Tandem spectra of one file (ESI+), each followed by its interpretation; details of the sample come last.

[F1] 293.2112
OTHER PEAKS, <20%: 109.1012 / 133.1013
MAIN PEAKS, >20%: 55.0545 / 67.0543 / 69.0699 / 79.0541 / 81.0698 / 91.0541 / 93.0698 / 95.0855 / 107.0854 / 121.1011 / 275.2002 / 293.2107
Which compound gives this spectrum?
The ion is C18H29O3+. Likely class: Fatty Acyls. Estimated probability 1.00. Retention 5.3 min.
Fragment ions: m/z 293.2107 precursor; m/z 275.2002 C18H27O2+ (H2O lost); m/z 133.1013 C10H13+; m/z 121.1011 C9H13+; m/z 109.1012 C8H13+; m/z 107.0854 C8H11+; m/z 95.0855 C7H11+; m/z 93.0698 C7H9+; m/z 91.0541 C7H7+; m/z 81.0698 C6H9+; m/z 79.0541 C6H7+; m/z 69.0699 C5H9+; m/z 67.0543 C5H7+; m/z 55.0545 C4H7+

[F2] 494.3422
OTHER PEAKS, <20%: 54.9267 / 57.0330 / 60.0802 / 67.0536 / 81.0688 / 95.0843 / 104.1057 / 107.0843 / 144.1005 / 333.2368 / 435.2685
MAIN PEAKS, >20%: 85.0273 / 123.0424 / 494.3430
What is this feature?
No annotation. Retention 6.0 min.

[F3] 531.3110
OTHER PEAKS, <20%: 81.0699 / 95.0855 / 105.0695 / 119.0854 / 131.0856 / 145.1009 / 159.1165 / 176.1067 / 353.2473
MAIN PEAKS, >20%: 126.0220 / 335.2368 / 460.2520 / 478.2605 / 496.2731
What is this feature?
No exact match. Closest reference: Taurocholic acid, CC(CCC(=O)NCCS(=O)(=O)O)C1CCC2C3C(O)CC4CC(O)CCC4(C)C3CC(O)C12C ([M+NH4]+ 533.3255), shifted by -2.0157 (-H2). Ion C26H47N2O7S+, neutral C26H43NO7S. The link is tentative. Retention 5.0 min.
Fragment ions: m/z 496.2731 C26H42NO6S+ (H2O + NH3 lost); m/z 478.2605 C26H40NO5S+ (2 H2O + NH3 lost); m/z 460.2520 C26H38NO4S+ (H9NO3 lost); m/z 159.1165 C12H15+; m/z 145.1009 C11H13+; m/z 131.0856 C10H11+; m/z 126.0220 C2H8NO3S+; m/z 119.0854 C9H11+; m/z 105.0695 C8H9+; m/z 95.0855 C7H11+; m/z 81.0699 C6H9+

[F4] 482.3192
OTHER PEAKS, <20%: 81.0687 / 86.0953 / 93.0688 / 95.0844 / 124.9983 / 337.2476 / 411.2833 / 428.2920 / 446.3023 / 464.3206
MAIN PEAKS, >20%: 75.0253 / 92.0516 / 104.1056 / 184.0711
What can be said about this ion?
Unknown. Retention 5.7 min.

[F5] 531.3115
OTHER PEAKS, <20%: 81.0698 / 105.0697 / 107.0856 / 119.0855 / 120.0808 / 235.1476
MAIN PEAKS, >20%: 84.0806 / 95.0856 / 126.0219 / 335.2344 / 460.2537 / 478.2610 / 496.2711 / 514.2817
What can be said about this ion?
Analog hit: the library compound | CC(CCC(=O)O)C1CCC2C3C(O)CC4CC(NCCS(=O)(=O)O)CCC4(C)C3CC(O)C12C | [M+NH4]+ | delta -2.0157 | -H2. That gives C26H43NO7S ([M+NH4]+). The link is tentative. Retention 5.1 min.
Fragment ions: m/z 514.2817 C26H44NO7S+ (NH3 lost); m/z 496.2711 C26H42NO6S+ (H2O + NH3 lost); m/z 478.2610 C26H40NO5S+ (2 H2O + NH3 lost); m/z 460.2537 C26H38NO4S+ (H9NO3 lost); m/z 126.0219 C2H8NO3S+; m/z 119.0855 C9H11+; m/z 107.0856 C8H11+; m/z 105.0697 C8H9+; m/z 95.0856 C7H11+; m/z 81.0698 C6H9+

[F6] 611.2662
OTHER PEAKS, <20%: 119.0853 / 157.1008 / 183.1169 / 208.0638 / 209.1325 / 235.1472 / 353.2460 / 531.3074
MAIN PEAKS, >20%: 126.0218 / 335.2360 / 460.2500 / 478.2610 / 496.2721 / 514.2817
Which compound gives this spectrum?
Ion C26H47N2O10S2+, likely [M+NH4]+ of C26H43NO10S2; structure open. Likely class: Steroids and steroid derivatives. Estimated probability 0.93. Retention 5.1 min.
Fragment ions: m/z 531.3074 C26H47N2O7S+ (SO3 lost); m/z 514.2817 C26H44NO7S+ (H3NO3S lost); m/z 478.2610 C22H40NO10+; m/z 460.2500 C23H40O7S+•; m/z 208.0638 C7H14NO4S+; m/z 183.1169 C14H15+; m/z 157.1008 C12H13+; m/z 126.0218 C2H8NO3S+; m/z 119.0853 C9H11+
Chance of each structure for C26H43NO10S2 [M+NH4]+: 0.09 CC(CCC(=O)NCCS(=O)(=O)O)C1CCC2C3C(OS(=O)(=O)O)CC4CC(=O)CCC4(C)C3CC(O)C12C (in silico); 0.08 Taurocholenate sulfate, CC(C=CC(=O)NCCS(=O)(=O)O)C1CCC2C3C(O)CC4CC(OS(=O)(=O)O)CCC4(C)C3CC(O)C12C; 0.05 CC(CCC(=O)NCCS(=O)(=O)O)C1CCC2C3C(O)CC4CC(=O)CCC4(C)C3CC(OS(=O)(=O)O)C12C (in silico); 0.78 none of these

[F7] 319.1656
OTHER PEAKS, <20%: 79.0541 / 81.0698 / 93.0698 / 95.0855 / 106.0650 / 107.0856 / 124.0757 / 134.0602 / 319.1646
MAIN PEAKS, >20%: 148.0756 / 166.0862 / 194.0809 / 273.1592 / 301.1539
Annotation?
Ion C17H23N2O4+, likely [M+H]+ of C17H22N2O4; structure open. Estimated probability 0.87. Retention 5.1 min.
Fragment ions: m/z 319.1646 precursor; m/z 301.1539 C17H21N2O3+ (H2O lost); m/z 273.1592 C16H21N2O2+ (CH2O2 lost); m/z 194.0809 C10H12NO3+; m/z 166.0862 C9H12NO2+; m/z 148.0756 C9H10NO+; m/z 134.0602 C8H8NO+; m/z 124.0757 C7H10NO+; m/z 107.0856 C8H11+; m/z 106.0650 C7H8N+; m/z 95.0855 C7H11+; m/z 93.0698 C7H9+; m/z 81.0698 C6H9+; m/z 79.0541 C6H7+

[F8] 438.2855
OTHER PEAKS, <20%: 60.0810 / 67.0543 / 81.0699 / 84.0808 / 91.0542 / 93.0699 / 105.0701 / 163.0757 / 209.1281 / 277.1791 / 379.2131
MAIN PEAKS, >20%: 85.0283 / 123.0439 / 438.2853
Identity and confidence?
Fragments are those of a acylcarnitine. Mass fits CAR 17:4;O2, C24H39NO6, as [M+H]+. The places of the oxygens and of any double bond are not determined. Retention 5.1 min.
Fragment ions: m/z 438.2853 precursor; m/z 379.2131 C21H31O6+ (C3H9N lost); m/z 277.1791 C17H25O3+; m/z 163.0757 C10H11O2+; m/z 123.0439 C7H7O2+; m/z 105.0701 C8H9+; m/z 93.0699 C7H9+; m/z 91.0542 C7H7+; m/z 85.0283 C4H5O2+; m/z 84.0808 C5H10N+; m/z 81.0699 C6H9+; m/z 67.0543 C5H7+; m/z 60.0810 C3H10N+

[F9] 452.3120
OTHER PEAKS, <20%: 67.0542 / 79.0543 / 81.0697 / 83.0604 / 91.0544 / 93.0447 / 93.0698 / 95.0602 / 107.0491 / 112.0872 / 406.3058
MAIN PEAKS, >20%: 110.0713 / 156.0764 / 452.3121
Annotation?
Ion C24H42N3O5+, likely [M+H]+ of C24H41N3O5; structure open. Likely class: Carboxylic acids and derivatives. Estimated probability 0.89. Retention 5.1 min.
Fragment ions: m/z 452.3121 precursor; m/z 406.3058 C23H40N3O3+ (CH2O2 lost); m/z 156.0764 C6H10N3O2+; m/z 112.0872 C5H10N3+; m/z 110.0713 C5H8N3+; m/z 107.0491 C7H7O+; m/z 95.0602 C5H7N2+; m/z 93.0698 C7H9+; m/z 93.0447 C5H5N2+; m/z 91.0544 C7H7+; m/z 83.0604 C4H7N2+; m/z 81.0697 C6H9+; m/z 79.0543 C6H7+; m/z 67.0542 C5H7+
Chance of each structure for C24H41N3O5 [M+H]+: 0.09 O=C(O)CCCCCCCCCCCCCCCCC(=O)NC(Cc1cnc[nH]1)C(=O)O (in silico); 0.05 O=C(CCCCCCCC1OC1CCCCCCCCO)NC(Cc1cnc[nH]1)C(=O)O (in silico); 0.86 none of these

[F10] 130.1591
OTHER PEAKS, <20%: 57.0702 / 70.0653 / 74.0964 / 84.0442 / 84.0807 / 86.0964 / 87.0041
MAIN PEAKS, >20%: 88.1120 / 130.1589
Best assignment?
The ion is C8H20N+. Likely class: Organonitrogen compounds. Estimated probability 1.00. Retention 5.4 min.
Fragment ions: m/z 130.1589 precursor; m/z 88.1120 C5H14N+ (C3H6 lost); m/z 86.0964 C5H12N+ (C3H8 lost); m/z 74.0964 C4H12N+ (C4H8 lost); m/z 57.0702 C4H9+ (C4H11N lost)

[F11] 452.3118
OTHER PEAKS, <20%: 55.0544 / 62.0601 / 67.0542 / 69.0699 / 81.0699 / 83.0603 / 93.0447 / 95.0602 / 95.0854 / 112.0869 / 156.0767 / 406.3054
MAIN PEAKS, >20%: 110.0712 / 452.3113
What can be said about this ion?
Level 3: related to the [M+H-H2O]+ ion of His-CA, CC(CCC(=O)NC(Cc1c[nH]cn1)C(=O)O)C1CCC2C3C(O)CC4CC(O)CCC4(C)C3CC(O)C12C, with -C6H4 (-76.0313 Da). That gives C24H42N3O5+. The formula is firmer than the structure. Retention 5.0 min.
Fragment ions: m/z 452.3113 precursor; m/z 156.0767 C6H10N3O2+; m/z 112.0869 C5H10N3+; m/z 110.0712 C5H8N3+; m/z 95.0854 C7H11+; m/z 95.0602 C5H7N2+; m/z 93.0447 C5H5N2+; m/z 83.0603 C4H7N2+; m/z 81.0699 C6H9+; m/z 69.0699 C5H9+; m/z 67.0542 C5H7+; m/z 55.0544 C4H7+

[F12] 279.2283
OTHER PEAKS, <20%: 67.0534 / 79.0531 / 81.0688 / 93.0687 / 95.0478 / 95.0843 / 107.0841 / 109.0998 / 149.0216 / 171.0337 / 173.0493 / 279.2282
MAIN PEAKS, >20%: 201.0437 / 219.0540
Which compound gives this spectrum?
No annotation. Retention 5.6 min.

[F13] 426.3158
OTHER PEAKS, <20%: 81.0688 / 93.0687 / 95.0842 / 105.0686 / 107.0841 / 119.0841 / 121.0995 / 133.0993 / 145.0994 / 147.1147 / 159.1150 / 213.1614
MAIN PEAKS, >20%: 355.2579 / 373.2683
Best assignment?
No confident match or formula. Retention 5.9 min.

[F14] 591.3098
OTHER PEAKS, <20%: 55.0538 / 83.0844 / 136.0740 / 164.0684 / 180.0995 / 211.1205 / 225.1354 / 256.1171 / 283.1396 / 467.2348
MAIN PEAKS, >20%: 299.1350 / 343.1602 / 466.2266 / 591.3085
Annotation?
Unknown. Retention 5.4 min.

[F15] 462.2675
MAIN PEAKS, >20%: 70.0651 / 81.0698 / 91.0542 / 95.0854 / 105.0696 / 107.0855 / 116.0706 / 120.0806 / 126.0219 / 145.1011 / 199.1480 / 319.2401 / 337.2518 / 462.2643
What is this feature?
Level 3: related to the [M+H-2H2O]+ ion of (((7a,12b)-7,12-dihydroxy-24-oxocholan-24-yl)amino)ethanesulfonic acid, CC(CCC(=O)NCCS(=O)(=O)O)C1CCC2C3C(O)CC4CCCCC4(C)C3CC(O)C12C, with -H2 (-2.0157 Da). Ion formula C26H40NO4S+. Treat the relationship as a lead only. Retention 5.3 min.
Fragment ions: m/z 462.2643 precursor; m/z 337.2518 C24H33O+; m/z 319.2401 C24H31+; m/z 199.1480 C15H19+; m/z 145.1011 C11H13+; m/z 126.0219 C2H8NO3S+; m/z 107.0855 C8H11+; m/z 105.0696 C8H9+; m/z 95.0854 C7H11+; m/z 91.0542 C7H7+; m/z 81.0698 C6H9+

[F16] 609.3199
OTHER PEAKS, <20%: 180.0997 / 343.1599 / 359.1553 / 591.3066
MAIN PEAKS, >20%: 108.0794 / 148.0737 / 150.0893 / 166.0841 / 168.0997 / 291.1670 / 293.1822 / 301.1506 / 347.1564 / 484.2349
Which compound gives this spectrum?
Ion C33H38FN10O+; neutral C33H37FN10O, RDBE 20; structure open. Retention 5.6 min.
Fragment ions: m/z 591.3066 C33H36FN10+ (H2O lost); m/z 484.2349 C26H27FN9+; m/z 343.1599 C23H20FN2+; m/z 301.1506 C13H17N8O+; m/z 293.1822 C12H21N8O+; m/z 291.1670 C12H19N8O+

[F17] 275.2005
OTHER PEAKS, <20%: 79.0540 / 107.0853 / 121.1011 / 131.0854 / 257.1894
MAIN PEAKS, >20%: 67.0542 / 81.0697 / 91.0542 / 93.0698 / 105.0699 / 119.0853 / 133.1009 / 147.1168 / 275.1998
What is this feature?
The ion is C18H27O2+. Likely class: Fatty Acyls. Possibly formed in the source. Estimated probability 1.00. Retention 5.3 min.
Fragment ions: m/z 275.1998 precursor; m/z 257.1894 C18H25O+ (H2O lost); m/z 147.1168 C11H15+; m/z 133.1009 C10H13+; m/z 131.0854 C10H11+; m/z 121.1011 C9H13+; m/z 119.0853 C9H11+; m/z 107.0853 C8H11+; m/z 105.0699 C8H9+; m/z 93.0698 C7H9+; m/z 91.0542 C7H7+; m/z 81.0697 C6H9+; m/z 79.0540 C6H7+; m/z 67.0542 C5H7+

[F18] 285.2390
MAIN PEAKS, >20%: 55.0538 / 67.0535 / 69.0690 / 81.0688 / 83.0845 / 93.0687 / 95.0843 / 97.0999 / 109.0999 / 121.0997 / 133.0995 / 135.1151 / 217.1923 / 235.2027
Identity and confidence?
Formula only (level 4): ion C15H34NaO3+; adduct uncertain. Retention 6.4 min.
Fragment ions: m/z 95.0843 C7H11+; m/z 83.0845 C6H11+; m/z 81.0688 C6H9+; m/z 69.0690 C5H9+; m/z 67.0535 C5H7+; m/z 55.0538 C4H7+

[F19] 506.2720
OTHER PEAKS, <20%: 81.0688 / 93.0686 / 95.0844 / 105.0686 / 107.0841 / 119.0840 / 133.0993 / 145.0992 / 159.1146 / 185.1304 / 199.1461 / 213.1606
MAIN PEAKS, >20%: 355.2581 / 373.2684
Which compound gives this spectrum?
Not annotated. Retention 5.7 min.

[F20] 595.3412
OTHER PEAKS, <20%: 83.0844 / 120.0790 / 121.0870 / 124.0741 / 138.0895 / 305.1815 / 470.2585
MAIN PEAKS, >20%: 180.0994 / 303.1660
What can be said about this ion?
No confident match or formula. Retention 6.0 min.

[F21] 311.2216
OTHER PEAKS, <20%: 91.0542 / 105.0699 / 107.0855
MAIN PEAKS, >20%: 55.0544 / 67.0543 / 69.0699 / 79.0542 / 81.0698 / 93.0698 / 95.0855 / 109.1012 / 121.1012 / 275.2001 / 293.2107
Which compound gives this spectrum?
The ion is C18H31O4+. Estimated probability 1.00. Retention 5.3 min.
Fragment ions: m/z 293.2107 C18H29O3+ (H2O lost); m/z 275.2001 C18H27O2+ (2 H2O lost); m/z 121.1012 C9H13+; m/z 109.1012 C8H13+; m/z 107.0855 C8H11+; m/z 105.0699 C8H9+; m/z 95.0855 C7H11+; m/z 93.0698 C7H9+; m/z 91.0542 C7H7+; m/z 81.0698 C6H9+; m/z 79.0542 C6H7+; m/z 69.0699 C5H9+; m/z 67.0543 C5H7+; m/z 55.0544 C4H7+

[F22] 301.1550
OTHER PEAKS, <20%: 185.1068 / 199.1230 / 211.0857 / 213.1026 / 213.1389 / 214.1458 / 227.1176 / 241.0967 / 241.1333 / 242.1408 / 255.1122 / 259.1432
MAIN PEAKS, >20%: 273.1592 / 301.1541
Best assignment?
The ion is C17H21N2O3+. Estimated probability 0.99. Retention 5.2 min.
Fragment ions: m/z 301.1541 precursor; m/z 273.1592 C16H21N2O2+ (CO lost); m/z 259.1432 C15H19N2O2+ (C2H2O lost); m/z 255.1122 C15H15N2O2+ (C2H6O lost); m/z 242.1408 C15H18N2O+•; m/z 241.1333 C15H17N2O+ (C2H4O2 lost); m/z 241.0967 C14H13N2O2+ (C3H8O lost); m/z 227.1176 C14H15N2O+ (C3H6O2 lost); m/z 214.1458 C14H18N2+•; m/z 213.1389 C14H17N2+ (C3H4O3 lost); m/z 213.1026 C13H13N2O+ (C4H8O2 lost); m/z 211.0857 C13H11N2O+ (C4H10O2 lost); m/z 199.1230 C13H15N2+; m/z 185.1068 C12H13N2+

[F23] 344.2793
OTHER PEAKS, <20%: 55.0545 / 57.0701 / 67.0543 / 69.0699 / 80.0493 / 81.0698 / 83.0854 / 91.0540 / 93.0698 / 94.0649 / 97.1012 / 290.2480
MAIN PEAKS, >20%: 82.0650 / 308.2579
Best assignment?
The ion is C19H38NO4+. Estimated probability 0.99. Retention 5.3 min.
Fragment ions: m/z 308.2579 C19H34NO2+ (2 H2O lost); m/z 290.2480 C19H32NO+ (3 H2O lost); m/z 97.1012 C7H13+; m/z 94.0649 C6H8N+; m/z 93.0698 C7H9+; m/z 91.0540 C7H7+; m/z 83.0854 C6H11+; m/z 82.0650 C5H8N+; m/z 81.0698 C6H9+; m/z 80.0493 C5H6N+; m/z 69.0699 C5H9+; m/z 67.0543 C5H7+; m/z 57.0701 C4H9+; m/z 55.0545 C4H7+

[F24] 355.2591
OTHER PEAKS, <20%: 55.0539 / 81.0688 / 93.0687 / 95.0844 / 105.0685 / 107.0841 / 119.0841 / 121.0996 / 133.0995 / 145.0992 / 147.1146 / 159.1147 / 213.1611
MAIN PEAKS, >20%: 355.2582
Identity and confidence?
Level 4: C22H36NaO2+. Retention 5.9 min.
Fragment ions: m/z 355.2582 precursor; m/z 95.0844 C7H11+; m/z 93.0687 C7H9+; m/z 81.0688 C6H9+; m/z 55.0539 C4H7+

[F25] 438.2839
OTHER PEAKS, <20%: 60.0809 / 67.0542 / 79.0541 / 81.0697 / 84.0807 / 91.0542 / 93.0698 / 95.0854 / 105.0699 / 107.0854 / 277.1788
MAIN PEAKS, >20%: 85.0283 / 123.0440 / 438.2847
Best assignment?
[M+H]+ of CAR 17:4;O2, C24H39NO6 (rule-based lipid annotation). Retention 5.2 min.
Fragment ions: m/z 438.2847 precursor; m/z 277.1788 C17H25O3+; m/z 123.0440 C7H7O2+; m/z 107.0854 C8H11+; m/z 105.0699 C8H9+; m/z 95.0854 C7H11+; m/z 93.0698 C7H9+; m/z 91.0542 C7H7+; m/z 85.0283 C4H5O2+; m/z 84.0807 C5H10N+; m/z 81.0697 C6H9+; m/z 79.0541 C6H7+; m/z 67.0542 C5H7+; m/z 60.0809 C3H10N+

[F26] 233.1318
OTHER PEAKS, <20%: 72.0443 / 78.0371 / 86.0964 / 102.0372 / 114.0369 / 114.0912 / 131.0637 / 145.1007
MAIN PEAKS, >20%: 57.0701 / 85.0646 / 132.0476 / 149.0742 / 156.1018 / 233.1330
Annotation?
Ion C10H21N2O2S+, likely [M+H]+ of C10H20N2O2S; structure open. Likely class: Carboxylic acids and derivatives. Estimated probability 0.98. Retention 5.1 min.
Fragment ions: m/z 233.1330 precursor; m/z 156.1018 C8H14NO2+ (C2H7NS lost); m/z 149.0742 C5H13N2OS+ (C5H8O lost); m/z 132.0476 C5H10NOS+; m/z 131.0637 C5H11N2S+; m/z 114.0912 C6H12NO+; m/z 114.0369 C5H8NS+; m/z 102.0372 C4H8NS+; m/z 86.0964 C5H12N+; m/z 85.0646 C5H9O+; m/z 78.0371 C2H8NS+; m/z 72.0443 C3H6NO+; m/z 57.0701 C4H9+
Chance of each structure for C10H20N2O2S [M+H]+: 0.15 CCC(C)C(=O)NCCC(=O)NCCS (in silico); 0.85 none of these

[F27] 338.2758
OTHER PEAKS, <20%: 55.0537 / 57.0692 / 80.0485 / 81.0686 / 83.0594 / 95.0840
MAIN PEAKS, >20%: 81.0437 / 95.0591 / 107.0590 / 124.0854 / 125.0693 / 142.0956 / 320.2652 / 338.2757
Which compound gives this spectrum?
No annotation. Retention 5.9 min.

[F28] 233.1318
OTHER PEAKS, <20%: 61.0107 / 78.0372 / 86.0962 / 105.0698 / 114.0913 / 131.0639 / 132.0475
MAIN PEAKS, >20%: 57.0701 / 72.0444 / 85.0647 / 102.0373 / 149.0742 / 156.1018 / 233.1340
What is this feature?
Ion C10H21N2O2S+, likely [M+H]+ of C10H20N2O2S; structure open. Likely class: Carboxylic acids and derivatives. Estimated probability 0.98. Retention 5.1 min.
Fragment ions: m/z 233.1340 precursor; m/z 156.1018 C8H14NO2+ (C2H7NS lost); m/z 149.0742 C5H13N2OS+ (C5H8O lost); m/z 132.0475 C5H10NOS+; m/z 131.0639 C5H11N2S+; m/z 114.0913 C6H12NO+; m/z 105.0698 C8H9+; m/z 102.0373 C4H8NS+; m/z 86.0962 C5H12N+; m/z 85.0647 C5H9O+; m/z 78.0372 C2H8NS+; m/z 72.0444 C3H6NO+; m/z 61.0107 C2H5S+; m/z 57.0701 C4H9+
Chance of each structure for C10H20N2O2S [M+H]+: 0.15 CCC(C)C(=O)NCCC(=O)NCCS (in silico); 0.85 none of these

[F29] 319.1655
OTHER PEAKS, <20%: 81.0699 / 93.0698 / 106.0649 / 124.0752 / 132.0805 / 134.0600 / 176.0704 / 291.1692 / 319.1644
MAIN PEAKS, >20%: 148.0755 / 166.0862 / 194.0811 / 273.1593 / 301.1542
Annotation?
Ion C17H23N2O4+, likely [M+H]+ of C17H22N2O4; structure open. Estimated probability 0.90. Retention 5.0 min.
Fragment ions: m/z 319.1644 precursor; m/z 301.1542 C17H21N2O3+ (H2O lost); m/z 291.1692 C16H23N2O3+ (CO lost); m/z 273.1593 C16H21N2O2+ (CH2O2 lost); m/z 194.0811 C10H12NO3+; m/z 176.0704 C10H10NO2+; m/z 166.0862 C9H12NO2+; m/z 148.0755 C9H10NO+; m/z 134.0600 C8H8NO+; m/z 132.0805 C9H10N+; m/z 124.0752 C7H10NO+; m/z 106.0649 C7H8N+; m/z 93.0698 C7H9+; m/z 81.0699 C6H9+

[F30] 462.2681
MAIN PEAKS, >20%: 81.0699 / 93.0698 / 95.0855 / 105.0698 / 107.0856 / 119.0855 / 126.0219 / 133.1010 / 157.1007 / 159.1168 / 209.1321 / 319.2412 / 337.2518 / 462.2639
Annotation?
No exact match. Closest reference: (((7a,12b)-7,12-dihydroxy-24-oxocholan-24-yl)amino)ethanesulfonic acid, CC(CCC(=O)NCCS(=O)(=O)O)C1CCC2C3C(O)CC4CCCCC4(C)C3CC(O)C12C ([M+H-2H2O]+ 464.2829), shifted by -2.0157 (-H2). That gives C26H40NO4S+. Treat the relationship as a lead only. Retention 5.2 min.
Fragment ions: m/z 462.2639 precursor; m/z 337.2518 C24H33O+; m/z 319.2412 C24H31+; m/z 209.1321 C16H17+; m/z 159.1168 C12H15+; m/z 157.1007 C12H13+; m/z 133.1010 C10H13+; m/z 126.0219 C2H8NO3S+; m/z 119.0855 C9H11+; m/z 107.0856 C8H11+; m/z 105.0698 C8H9+; m/z 95.0855 C7H11+; m/z 93.0698 C7H9+; m/z 81.0699 C6H9+

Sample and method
Source: Mus musculus
MS platform: Q Exactive
Study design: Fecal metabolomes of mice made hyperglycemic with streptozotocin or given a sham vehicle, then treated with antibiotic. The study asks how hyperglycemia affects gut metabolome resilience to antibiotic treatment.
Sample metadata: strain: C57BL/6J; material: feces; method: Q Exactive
Study: Hyperglycemic Gut Antibiotic Resilience
Keywords: amoxicillin, streptozotocin, mice, hyperglycemia
Repository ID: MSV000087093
